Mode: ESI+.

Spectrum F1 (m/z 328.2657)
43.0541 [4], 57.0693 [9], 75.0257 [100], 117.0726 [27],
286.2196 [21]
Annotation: C19H38NOS+ fits the precursor and fragments; [M+H]+ of C19H37NOS. Structure not assigned. Elutes at 7 s.
Annotated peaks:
m/z 57.0693 C4H9+
m/z 75.0257 C3H7S+
m/z 117.0726 C6H13S+
m/z 286.2196 C16H32NOS+ loss of C3H6

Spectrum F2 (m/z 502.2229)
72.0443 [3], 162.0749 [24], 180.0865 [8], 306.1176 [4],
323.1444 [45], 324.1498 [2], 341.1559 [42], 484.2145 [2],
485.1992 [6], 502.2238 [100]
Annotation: Ion C18H36N3O13+, likely [M+H]+ of C18H35N3O13; structure open. Likely class: Organooxygen compounds. Elutes at 54 s.
Annotated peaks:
m/z 72.0443 C3H6NO+
m/z 162.0749 C6H12NO4+
m/z 180.0865 C6H14NO5+
m/z 306.1176 C12H20NO8+
m/z 323.1444 C12H23N2O8+
m/z 341.1559 C12H25N2O9+
m/z 484.2145 C18H34N3O12+ loss of H2O
m/z 485.1992 C18H33N2O13+ loss of NH3
m/z 502.2238 C18H36N3O13+ precursor
Ranked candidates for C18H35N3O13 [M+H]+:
Chitintriose, NC(C=O)C(O)C(OC1OC(CO)C(OC2OC(CO)C(O)C(O)C2N)C(O)C1N)C(O)CO 0.18
Glucosaminide, NC1C(OC2C(CO)OC(OC3C(CO)OC(O)C(N)C3O)C(N)C2O)OC(CO)C(O)C1O 0.14
something else 0.68

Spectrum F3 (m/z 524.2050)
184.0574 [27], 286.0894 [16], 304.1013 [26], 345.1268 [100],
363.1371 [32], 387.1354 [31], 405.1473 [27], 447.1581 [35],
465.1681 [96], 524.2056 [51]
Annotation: Ion C18H35N3NaO13+, likely [M+Na]+ of C18H35N3O13; structure open. Likely class: Organooxygen compounds. This ion alone may not settle the call. Elutes at 55 s.
Annotated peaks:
m/z 345.1268 C12H22N2NaO8+
m/z 387.1354 C14H24N2NaO9+
m/z 524.2056 C18H35N3NaO13+ precursor

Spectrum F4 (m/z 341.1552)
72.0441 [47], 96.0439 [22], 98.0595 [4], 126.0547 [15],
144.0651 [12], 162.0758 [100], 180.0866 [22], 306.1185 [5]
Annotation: The ion is C12H25N2O9+. Likely class: Organooxygen compounds. Elutes at 58 s.
Annotated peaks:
m/z 72.0441 C3H6NO+
m/z 96.0439 C5H6NO+
m/z 126.0547 C6H8NO2+
m/z 144.0651 C6H10NO3+
m/z 162.0758 C6H12NO4+
m/z 180.0866 C6H14NO5+
m/z 306.1185 C12H20NO8+ loss of H2O + NH3

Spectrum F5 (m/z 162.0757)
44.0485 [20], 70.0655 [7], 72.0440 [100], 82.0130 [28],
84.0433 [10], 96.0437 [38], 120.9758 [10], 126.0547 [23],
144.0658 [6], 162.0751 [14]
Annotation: The ion is C6H12NO4+. Likely class: Organooxygen compounds. Possibly formed in the source. Possibly an in-source product of F4. Elutes at 59 s.
Annotated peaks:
m/z 44.0485 C2H6N+
m/z 70.0655 C4H8N+ loss of C2H4O4
m/z 72.0440 C3H6NO+ loss of C3H6O3
m/z 84.0433 C4H6NO+ loss of C2H6O3
m/z 96.0437 C5H6NO+ loss of CH6O3
m/z 126.0547 C6H8NO2+ loss of 2 H2O
m/z 144.0658 C6H10NO3+ loss of H2O
m/z 162.0751 C6H12NO4+ precursor

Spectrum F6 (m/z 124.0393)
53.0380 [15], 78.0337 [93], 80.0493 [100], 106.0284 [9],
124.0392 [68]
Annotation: [M+H]+, C6H5NO2, O=C(O)c1cccnc1, nicotinic acid [level 2] Could also be Isonicotinic acid (O=C(O)c1ccncc1). Belongs to Pyridines and derivatives. Elutes at 69 s.
Annotated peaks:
m/z 53.0380 C4H5+ loss of C2HNO2
m/z 78.0337 C5H4N+ loss of CH2O2
m/z 80.0493 C5H6N+ loss of CO2
m/z 106.0284 C6H4NO+ loss of H2O
m/z 124.0392 C6H6NO2+ precursor

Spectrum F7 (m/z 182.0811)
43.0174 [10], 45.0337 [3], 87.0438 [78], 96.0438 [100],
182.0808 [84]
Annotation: Ion C9H12NO3+, likely [M]+ of C9H12NO3; structure open. Elutes at 70 s.
Annotated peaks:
m/z 43.0174 C2H3O+
m/z 87.0438 C4H7O2+ loss of C5H5NO
m/z 96.0438 C5H6NO+ loss of C4H6O2
m/z 182.0808 C9H12NO3+ precursor
Ranked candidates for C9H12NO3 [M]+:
O=C(O)CCC[n+]1cccc(O)c1 (in silico) 0.20
something else 0.80

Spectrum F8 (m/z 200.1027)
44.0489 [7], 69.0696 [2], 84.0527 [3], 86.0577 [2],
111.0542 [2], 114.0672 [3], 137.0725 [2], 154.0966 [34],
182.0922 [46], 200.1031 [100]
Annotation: Ion C8H14N3O3+, likely [M+H]+ of C8H13N3O3; structure open. Likely class: Carboxylic acids and derivatives. Elutes at 71 s.
Annotated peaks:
m/z 44.0489 C2H6N+
m/z 69.0696 C5H9+
m/z 154.0966 C7H12N3O+ loss of CH2O2
m/z 182.0922 C8H12N3O2+ loss of H2O
m/z 200.1031 C8H14N3O3+ precursor
Ranked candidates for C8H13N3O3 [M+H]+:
4-(2-imino-3-methyl-5-oxoimidazolidin-1-yl)butanoic acid, CN1CC(=O)N(CCCC(=O)O)C1=N 0.20
CN1CC(=O)NC1=NCCCC(=O)O (in silico) 0.03
something else 0.77

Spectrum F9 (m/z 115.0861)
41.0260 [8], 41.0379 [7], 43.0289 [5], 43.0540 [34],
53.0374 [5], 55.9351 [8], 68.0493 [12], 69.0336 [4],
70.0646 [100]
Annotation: The ion is C5H11N2O+. Likely class: Carboxylic acids and derivatives. Elutes at 76 s.
Annotated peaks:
m/z 41.0379 C3H5+ loss of C2H6N2O
m/z 43.0540 C3H7+ loss of C2H4N2O
m/z 53.0374 C4H5+ loss of CH6N2O
m/z 68.0493 C4H6N+ loss of CH5NO
m/z 69.0336 C4H5O+ loss of CH6N2
m/z 70.0646 C4H8N+ loss of CH3NO
Ranked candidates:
Ornithine, NCCCC(N)C(=O)O as [M+H-H2O]+ 0.30
prolinamide, NC(=O)C1CCCN1 as [M+H]+ 0.10
3-aminopiperidin-2-one, NC1CCCNC1=O as [M+H]+ 0.04
2-aminopent-2-enamide, CCC=C(N)C(N)=O as [M+H]+ 0.04
something else 0.52

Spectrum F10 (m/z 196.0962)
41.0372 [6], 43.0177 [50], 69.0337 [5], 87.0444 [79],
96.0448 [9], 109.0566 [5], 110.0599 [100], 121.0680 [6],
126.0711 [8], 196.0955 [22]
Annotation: The ion is C10H14NO3+. Elutes at 87 s.
Annotated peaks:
m/z 43.0177 C2H3O+
m/z 69.0337 C4H5O+
m/z 87.0444 C4H7O2+
m/z 96.0448 C5H6NO+
m/z 110.0599 C6H8NO+ loss of C4H6O2
m/z 196.0955 C10H14NO3+ precursor

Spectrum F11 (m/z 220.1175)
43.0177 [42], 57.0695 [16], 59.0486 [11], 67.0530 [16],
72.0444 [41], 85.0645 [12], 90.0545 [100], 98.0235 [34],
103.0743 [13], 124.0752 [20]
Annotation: C9H17NO5, seen as [M+H]+. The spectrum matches pantothenic acid, C(CNC(=O)C(O)C(C)(C)CO)C(=O)O (MSI level 2). Compound class: Organic oxygen compounds / Organooxygen compounds. Elutes at 88 s.
Annotated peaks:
m/z 43.0177 C2H3O+
m/z 57.0695 C4H9+
m/z 59.0486 C3H7O+
m/z 67.0530 C5H7+
m/z 72.0444 C3H6NO+
m/z 85.0645 C5H9O+
m/z 90.0545 C3H8NO2+
m/z 98.0235 C4H4NO2+
m/z 103.0743 C5H11O2+ (*C(O)C(C)(C)CO)
m/z 124.0752 C7H10NO+ loss of C2H8O4

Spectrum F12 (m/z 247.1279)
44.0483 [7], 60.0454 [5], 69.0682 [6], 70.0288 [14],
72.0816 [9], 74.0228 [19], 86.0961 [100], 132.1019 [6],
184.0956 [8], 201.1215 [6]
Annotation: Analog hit: gamma-Glutamyl-2-aminobutyric acid | CCC(NC(=O)CCC(N)C(=O)O)C(=O)O | [M+H]+ | delta +14.0157 | +CH2. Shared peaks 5, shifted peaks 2. Formula C10H18N2O5, [M+H]+. Treat the relationship as a lead only. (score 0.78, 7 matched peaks). Elutes at 100 s.
Annotated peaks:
m/z 70.0288 C3H4NO+
m/z 72.0816 C4H10N+
m/z 74.0228 C2H4NO2+
m/z 86.0961 C5H12N+
m/z 132.1019 C6H14NO2+

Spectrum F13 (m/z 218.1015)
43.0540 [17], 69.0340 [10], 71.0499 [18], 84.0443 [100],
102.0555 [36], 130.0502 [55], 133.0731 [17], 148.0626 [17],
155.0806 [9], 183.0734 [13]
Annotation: Ion C9H16NO5+, likely [M+H]+ of C9H15NO5; structure open. Likely class: Carboxylic acids and derivatives. Elutes at 110 s.
Annotated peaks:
m/z 43.0540 C3H7+
m/z 69.0340 C4H5O+
m/z 71.0499 C4H7O+
m/z 84.0443 C4H6NO+
m/z 102.0555 C4H8NO2+
m/z 130.0502 C5H8NO3+ loss of C4H8O2
Ranked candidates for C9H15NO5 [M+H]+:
2-(butanoylamino)pentanedioic acid, CCCC(=O)NC(CCC(=O)O)C(=O)O 0.42
something else 0.58

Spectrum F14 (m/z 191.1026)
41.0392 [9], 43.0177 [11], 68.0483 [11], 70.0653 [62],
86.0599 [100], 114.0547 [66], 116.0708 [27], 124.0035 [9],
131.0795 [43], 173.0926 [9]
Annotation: Ion C7H15N2O4+, likely [M+H]+ of C7H14N2O4; structure open. Likely class: Carboxylic acids and derivatives. Elutes at 118 s.
Annotated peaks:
m/z 41.0392 C3H5+
m/z 43.0177 C2H3O+
m/z 68.0483 C4H6N+
m/z 70.0653 C4H8N+
m/z 86.0599 C4H8NO+
m/z 114.0547 C5H8NO2+ loss of C2H7NO2
m/z 116.0708 C5H10NO2+ loss of C2H5NO2
m/z 173.0926 C7H13N2O3+ loss of H2O
Ranked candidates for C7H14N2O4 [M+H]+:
CC(=O)N(O)CCCC(N)C(=O)O 0.49
something else 0.51

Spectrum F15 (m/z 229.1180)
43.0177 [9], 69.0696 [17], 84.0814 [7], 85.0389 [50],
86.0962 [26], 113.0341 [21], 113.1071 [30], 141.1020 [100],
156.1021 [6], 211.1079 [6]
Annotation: Ion C10H17N2O4+, likely [M+H]+ of C10H16N2O4; structure open. Likely class: Carboxylic acids and derivatives. Elutes at 124 s.
Annotated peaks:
m/z 43.0177 C2H3O+
m/z 69.0696 C5H9+
m/z 84.0814 C5H10N+
m/z 85.0389 C3H5N2O+
m/z 86.0962 C5H12N+
m/z 113.0341 C4H5N2O2+
m/z 113.1071 C6H13N2+
m/z 141.1020 C7H13N2O+ loss of C3H4O3
m/z 156.1021 C8H14NO2+ loss of C2H3NO2
m/z 211.1079 C10H15N2O3+ loss of H2O
Ranked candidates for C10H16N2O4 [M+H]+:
2-(5-butan-2-yl-3,6-dioxopiperazin-2-yl)acetic acid, CCC(C)C1NC(=O)C(CC(=O)O)NC1=O (in silico) 0.10
CC(C)CC1NC(=O)C(CC(=O)O)NC1=O 0.09
something else 0.81

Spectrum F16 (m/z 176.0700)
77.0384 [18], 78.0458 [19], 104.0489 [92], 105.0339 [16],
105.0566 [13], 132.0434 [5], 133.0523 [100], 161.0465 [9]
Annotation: Ion C10H10NO2+, likely [M+H]+ of C10H9NO2; structure open. Elutes at 134 s.
Annotated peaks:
m/z 77.0384 C6H5+ loss of C4H5NO2
m/z 78.0458 C6H6+•
m/z 104.0489 C7H6N+ loss of C3H4O2
m/z 105.0339 C7H5O+ loss of C3H5NO
m/z 105.0566 C7H7N+•
m/z 132.0434 C8H6NO+ loss of C2H4O
m/z 133.0523 C8H7NO+•

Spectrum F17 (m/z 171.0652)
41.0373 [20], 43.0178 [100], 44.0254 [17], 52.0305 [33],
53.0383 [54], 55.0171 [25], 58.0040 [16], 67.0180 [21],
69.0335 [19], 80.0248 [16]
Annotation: Ion C8H11O4+, likely [M+H]+ of C8H10O4; structure open. Elutes at 149 s.
Annotated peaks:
m/z 43.0178 C2H3O+
m/z 53.0383 C4H5+
m/z 55.0171 C3H3O+
m/z 67.0180 C4H3O+
m/z 69.0335 C4H5O+
m/z 80.0248 C5H4O+•
Ranked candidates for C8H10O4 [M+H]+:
2,3-dimethoxy-6-methylpyran-4-one, COc1oc(C)cc(=O)c1OC 0.23
COc1c(CO)oc(C)cc1=O (in silico) 0.04
something else 0.73

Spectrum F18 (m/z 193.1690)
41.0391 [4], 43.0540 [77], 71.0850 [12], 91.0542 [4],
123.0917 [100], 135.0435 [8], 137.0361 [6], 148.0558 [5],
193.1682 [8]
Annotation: The ion is C12H21N2+. Elutes at 149 s.
Annotated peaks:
m/z 43.0540 C3H7+
m/z 71.0850 C5H11+
m/z 91.0542 C7H7+
m/z 123.0917 C7H11N2+ loss of C5H10
m/z 193.1682 C12H21N2+ precursor

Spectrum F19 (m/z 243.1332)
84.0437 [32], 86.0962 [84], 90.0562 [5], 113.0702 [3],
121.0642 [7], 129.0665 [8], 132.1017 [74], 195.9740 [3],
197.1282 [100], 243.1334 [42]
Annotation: Ion C11H19N2O4+, likely [M+H]+ of C11H18N2O4; structure open. Likely class: Carboxylic acids and derivatives. Elutes at 153 s.
Annotated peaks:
m/z 84.0437 C4H6NO+
m/z 86.0962 C5H12N+
m/z 121.0642 C8H9O+
m/z 129.0665 C5H9N2O2+
m/z 132.1017 C6H14NO2+
m/z 197.1282 C10H17N2O2+ loss of CH2O2
m/z 243.1334 C11H19N2O4+ precursor
Ranked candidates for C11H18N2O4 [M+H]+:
3-(5-butan-2-yl-3,6-dioxopiperazin-2-yl)propanoic acid, CCC(C)C1NC(=O)C(CCC(=O)O)NC1=O 0.07
PyroglutamylIsoleucine, CCC(C)C(NC(=O)C1CCC(=O)N1)C(=O)O 0.06
Pyroglutamylleucine, CC(C)CC(NC(=O)C1CCC(=O)N1)C(=O)O 0.05
something else 0.82

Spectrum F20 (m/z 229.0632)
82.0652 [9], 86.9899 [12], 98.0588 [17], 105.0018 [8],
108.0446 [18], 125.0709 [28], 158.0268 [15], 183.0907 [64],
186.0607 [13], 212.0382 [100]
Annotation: The ion is C9H13N2O3S+. Likely class: Carboxylic acids and derivatives. Elutes at 155 s.
Annotated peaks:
m/z 82.0652 C5H8N+
m/z 86.9899 C3H3OS+
m/z 98.0588 C5H8NO+
m/z 108.0446 C6H6NO+
m/z 125.0709 C6H9N2O+
m/z 158.0268 C6H8NO2S+ loss of C3H5NO
m/z 212.0382 C9H10NO3S+ loss of NH3

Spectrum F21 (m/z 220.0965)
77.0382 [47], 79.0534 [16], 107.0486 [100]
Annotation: Best ion formula, uncertain: C12H14NO3+. Elutes at 156 s.
Annotated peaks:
m/z 77.0382 C6H5+
m/z 79.0534 C6H7+
m/z 107.0486 C7H7O+

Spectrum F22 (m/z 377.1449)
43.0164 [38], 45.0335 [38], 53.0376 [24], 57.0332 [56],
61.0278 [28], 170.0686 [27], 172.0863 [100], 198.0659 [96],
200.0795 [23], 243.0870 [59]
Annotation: Tentative: Riboflavin (C17H20N4O6, [M+H]+), Cc1cc2nc3c(O)nc(=O)nc-3n(CC(O)C(O)C(O)CO)c2cc1C, or a close isomer. Belongs to Organoheterocyclic compounds > Pteridines and derivatives. Elutes at 158 s.
Annotated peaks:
m/z 45.0335 C2H5O+
m/z 53.0376 C4H5+
m/z 57.0332 C3H5O+
m/z 61.0278 C2H5O2+
m/z 170.0686 C7H10N2O3+•
m/z 172.0863 C10H10N3+
m/z 198.0659 C11H8N3O+
m/z 200.0795 C8H12N2O4+•

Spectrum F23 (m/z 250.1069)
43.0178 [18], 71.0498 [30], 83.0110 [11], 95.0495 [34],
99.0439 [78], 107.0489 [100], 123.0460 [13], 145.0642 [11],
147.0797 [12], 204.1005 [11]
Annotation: Best ion formula, uncertain: C13H16NO4+. Elutes at 163 s.
Annotated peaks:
m/z 43.0178 C2H3O+
m/z 71.0498 C4H7O+
m/z 95.0495 C6H7O+
m/z 99.0439 C5H7O2+
m/z 107.0489 C7H7O+
m/z 145.0642 C10H9O+
m/z 147.0797 C10H11O+
m/z 204.1005 C12H14NO2+ loss of CH2O2

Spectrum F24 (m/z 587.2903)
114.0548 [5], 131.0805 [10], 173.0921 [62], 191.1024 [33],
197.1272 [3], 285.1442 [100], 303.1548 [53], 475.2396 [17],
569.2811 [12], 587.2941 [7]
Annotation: Ion C26H43N4O11+, likely [M+H]+ of C26H42N4O11; structure open. Elutes at 178 s.
Annotated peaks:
m/z 114.0548 C5H8NO2+
m/z 131.0805 C5H11N2O2+
m/z 173.0921 C7H13N2O3+
m/z 191.1024 C7H15N2O4+
m/z 285.1442 C13H21N2O5+
m/z 303.1548 C13H23N2O6+
m/z 475.2396 C20H35N4O9+
m/z 569.2811 C26H41N4O10+ loss of H2O
m/z 587.2941 C26H43N4O11+ precursor
Ranked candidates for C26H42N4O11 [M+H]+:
CC(=O)NC(CCCN(O)C(=O)C=C(C)CCOC(=O)C(CCCN(O)C(=O)C=C(C)CCO)NC(C)=O)C(=O)O (in silico) 0.22
something else 0.78

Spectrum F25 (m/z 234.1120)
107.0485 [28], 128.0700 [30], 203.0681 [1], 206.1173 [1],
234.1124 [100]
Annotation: The ion is C13H16NO3+. Elutes at 182 s.
Annotated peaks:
m/z 107.0485 C7H7O+
m/z 128.0700 C6H10NO2+
m/z 206.1173 C12H16NO2+ loss of CO
m/z 234.1124 C13H16NO3+ precursor

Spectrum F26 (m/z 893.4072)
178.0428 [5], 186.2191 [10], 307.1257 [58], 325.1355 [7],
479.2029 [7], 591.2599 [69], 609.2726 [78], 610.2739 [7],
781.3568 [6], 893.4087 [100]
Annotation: Ion C39H62N6NaO16+, likely [M+Na]+ of C39H62N6O16; structure open. Elutes at 209 s.
Ranked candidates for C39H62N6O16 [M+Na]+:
CC(=O)NC(CCCN(O)C(=O)C=C(C)CCOC(=O)C(CCCN(O)C(=O)C=C(C)CCOC(=O)C(CCCN(O)C(=O)C=C(C)CCO)NC(C)=O)NC(C)=O)C(=O)O (in silico) 0.22
something else 0.78

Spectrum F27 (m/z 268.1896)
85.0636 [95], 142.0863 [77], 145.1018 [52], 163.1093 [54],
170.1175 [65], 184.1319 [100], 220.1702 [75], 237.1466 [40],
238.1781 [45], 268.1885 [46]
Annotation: The ion is C15H26NO3+. Elutes at 248 s.
Annotated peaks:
m/z 85.0636 C5H9O+
m/z 142.0863 C7H12NO2+
m/z 145.1018 C11H13+
m/z 170.1175 C9H16NO2+ loss of C6H10O
m/z 184.1319 C10H18NO2+ loss of C5H8O
m/z 220.1702 C14H22NO+ loss of CH4O2
m/z 237.1466 C14H21O3+ loss of CH5N
m/z 268.1885 C15H26NO3+ precursor

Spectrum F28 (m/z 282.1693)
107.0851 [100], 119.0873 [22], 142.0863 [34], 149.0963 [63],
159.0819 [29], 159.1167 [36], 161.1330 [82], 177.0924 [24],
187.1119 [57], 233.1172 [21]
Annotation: The ion is C15H24NO4+. Elutes at 251 s.
Annotated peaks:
m/z 107.0851 C8H11+
m/z 142.0863 C7H12NO2+
m/z 149.0963 C10H13O+
m/z 159.1167 C12H15+
m/z 161.1330 C12H17+
m/z 187.1119 C13H15O+ loss of C2H9NO3
m/z 233.1172 C14H17O3+ loss of CH7NO

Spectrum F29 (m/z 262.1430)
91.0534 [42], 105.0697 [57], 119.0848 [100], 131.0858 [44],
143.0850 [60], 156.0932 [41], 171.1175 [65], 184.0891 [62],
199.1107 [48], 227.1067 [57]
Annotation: The ion is C15H20NO3+. Elutes at 261 s.
Annotated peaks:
m/z 91.0534 C7H7+
m/z 105.0697 C8H9+
m/z 119.0848 C9H11+
m/z 131.0858 C10H11+
m/z 143.0850 C11H11+
m/z 156.0932 C12H12+•
m/z 171.1175 C13H15+ loss of C2H5NO3
m/z 184.0891 C13H12O+•
m/z 199.1107 C14H15O+ loss of CH5NO2
m/z 227.1067 C15H15O2+ loss of H2O + NH3

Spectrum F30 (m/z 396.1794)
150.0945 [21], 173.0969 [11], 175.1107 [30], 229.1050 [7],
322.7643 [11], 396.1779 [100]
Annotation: The ion is C23H26NO5+. This ion alone may not settle the call. Elutes at 271 s.
Annotated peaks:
m/z 173.0969 C12H13O+
m/z 175.1107 C12H15O+
m/z 396.1779 C23H26NO5+ precursor

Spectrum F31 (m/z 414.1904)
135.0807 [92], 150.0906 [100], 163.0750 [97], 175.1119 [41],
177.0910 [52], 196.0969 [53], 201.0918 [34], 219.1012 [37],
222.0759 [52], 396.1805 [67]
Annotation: Ion C23H28NO6+, likely [M+H]+ of C23H27NO6; structure open. Elutes at 272 s.
Annotated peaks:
m/z 135.0807 C9H11O+
m/z 150.0906 C9H12NO+
m/z 163.0750 C10H11O2+
m/z 175.1119 C12H15O+
m/z 177.0910 C11H13O2+
m/z 196.0969 C10H14NO3+
m/z 201.0918 C13H13O2+
m/z 219.1012 C13H15O3+
m/z 222.0759 C11H12NO4+
m/z 396.1805 C23H26NO5+ loss of H2O

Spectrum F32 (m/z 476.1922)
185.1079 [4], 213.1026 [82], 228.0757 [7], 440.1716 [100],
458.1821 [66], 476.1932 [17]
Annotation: Ion C25H26N5O5+, likely [M+H]+ of C25H25N5O5; structure open. Likely class: Diazanaphthalenes. Elutes at 274 s.
Annotated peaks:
m/z 213.1026 C13H13N2O+
m/z 228.0757 C12H10N3O2+
m/z 440.1716 C25H22N5O3+ loss of 2 H2O
m/z 458.1821 C25H24N5O4+ loss of H2O
m/z 476.1932 C25H26N5O5+ precursor
Ranked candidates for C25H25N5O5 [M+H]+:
CC1(C)NC2N(C1=O)c1ccccc1C2(O)CC1C(=O)NC(C)(O)c2nc3ccccc3c(=O)n21 (in silico) 0.19
something else 0.81

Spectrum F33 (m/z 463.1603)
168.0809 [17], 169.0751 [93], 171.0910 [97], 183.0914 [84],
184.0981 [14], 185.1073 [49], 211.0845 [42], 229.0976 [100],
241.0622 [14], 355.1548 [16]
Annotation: Ion C24H23N4O6+, likely [M+H]+ of C24H22N4O6; structure open. Elutes at 281 s.
Annotated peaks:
m/z 168.0809 C12H10N+
m/z 169.0751 C11H9N2+
m/z 171.0910 C11H11N2+
m/z 183.0914 C12H11N2+
m/z 184.0981 C12H12N2+•
m/z 185.1073 C12H13N2+
m/z 211.0845 C10H13NO4+•
m/z 229.0976 C13H13N2O2+

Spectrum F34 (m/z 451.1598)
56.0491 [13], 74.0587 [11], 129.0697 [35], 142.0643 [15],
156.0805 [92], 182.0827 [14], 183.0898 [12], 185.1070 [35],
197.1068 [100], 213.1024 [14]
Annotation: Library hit: N1(O)C2N(C(=O)C1(C)C)c1ccccc1C2(O)CC(C(=O)O)n1cnc2ccccc2c1=O; C23H22N4O6; [M+H]+. Compound class: Diazanaphthalenes. Elutes at 283 s.
Annotated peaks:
m/z 56.0491 C3H6N+
m/z 129.0697 C10H9+
m/z 142.0643 C10H8N+
m/z 156.0805 C11H10N+
m/z 182.0827 C12H10N2+•
m/z 183.0898 C9H13NO3+•
m/z 185.1070 C12H13N2+
m/z 197.1068 C13H13N2+
m/z 213.1024 C13H13N2O+

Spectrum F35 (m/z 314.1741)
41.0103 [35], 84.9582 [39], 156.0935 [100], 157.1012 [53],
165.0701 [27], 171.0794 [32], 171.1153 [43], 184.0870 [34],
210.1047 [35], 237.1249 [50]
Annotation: The ion is C19H24NO3+. Elutes at 297 s.
Annotated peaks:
m/z 156.0935 C12H12+•
m/z 157.1012 C12H13+
m/z 165.0701 C13H9+
m/z 171.0794 C12H11O+
m/z 184.0870 C13H12O+•
m/z 210.1047 C15H14O+•

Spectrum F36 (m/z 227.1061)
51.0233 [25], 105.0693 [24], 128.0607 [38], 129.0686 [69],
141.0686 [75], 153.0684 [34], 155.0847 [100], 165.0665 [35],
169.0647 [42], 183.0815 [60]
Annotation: The ion is C15H15O2+. Possibly formed in the source. Elutes at 299 s.
Annotated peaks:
m/z 51.0233 C4H3+
m/z 105.0693 C8H9+
m/z 129.0686 C10H9+ loss of C5H6O2
m/z 141.0686 C11H9+ loss of C4H6O2
m/z 155.0847 C12H11+ loss of C3H4O2
m/z 169.0647 C12H9O+ loss of C3H6O

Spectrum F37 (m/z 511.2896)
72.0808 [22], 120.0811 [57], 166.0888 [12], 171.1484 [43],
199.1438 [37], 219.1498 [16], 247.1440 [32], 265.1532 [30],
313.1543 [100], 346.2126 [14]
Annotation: Ion C28H39N4O5+, likely [M+H]+ of C28H38N4O5; structure open. Likely class: Polypeptides. Elutes at 301 s.
Annotated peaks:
m/z 72.0808 C4H10N+
m/z 120.0811 C8H10N+
m/z 171.1484 C9H19N2O+
m/z 199.1438 C10H19N2O2+
m/z 219.1498 C13H19N2O+
m/z 247.1440 C14H19N2O2+
m/z 265.1532 C14H21N2O3+
m/z 313.1543 C18H21N2O3+
m/z 346.2126 C19H28N3O3+
Ranked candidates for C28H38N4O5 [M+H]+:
CC(C)C(N)C(=O)NC(C(=O)NC(Cc1ccccc1)C(=O)NC(Cc1ccccc1)C(=O)O)C(C)C (in silico) 0.20
Bilaid A, CC(C)C(NC(=O)C(N)Cc1ccccc1)C(=O)NC(C(=O)NC(Cc1ccccc1)C(=O)O)C(C)C 0.03
something else 0.77

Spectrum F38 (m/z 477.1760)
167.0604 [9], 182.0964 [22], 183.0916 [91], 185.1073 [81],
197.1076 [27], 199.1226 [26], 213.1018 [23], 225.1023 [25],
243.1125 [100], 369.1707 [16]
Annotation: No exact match. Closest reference: Tryptoquivaline Q, CC1(C)NC2N(C1=O)c1ccccc1C2(O)CC(C(=O)O)n1cnc2ccccc2c1=O ([M+H]+ 435.1663), shifted by +42.0106 (+C2H2O). (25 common, 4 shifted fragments) Ion C25H25N4O6+, neutral C25H24N4O6. The scaffold is a hypothesis. Elutes at 308 s.
Annotated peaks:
m/z 182.0964 C13H12N+
m/z 183.0916 C12H11N2+
m/z 185.1073 C12H13N2+
m/z 197.1076 C13H13N2+
m/z 199.1226 C13H15N2+
m/z 213.1018 C13H13N2O+
m/z 225.1023 C14H13N2O+
m/z 243.1125 C14H15N2O2+

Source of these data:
Organism: Penicillium atrosanguineum
Instrument: 6545 Q-TOF LC/MS
Preparation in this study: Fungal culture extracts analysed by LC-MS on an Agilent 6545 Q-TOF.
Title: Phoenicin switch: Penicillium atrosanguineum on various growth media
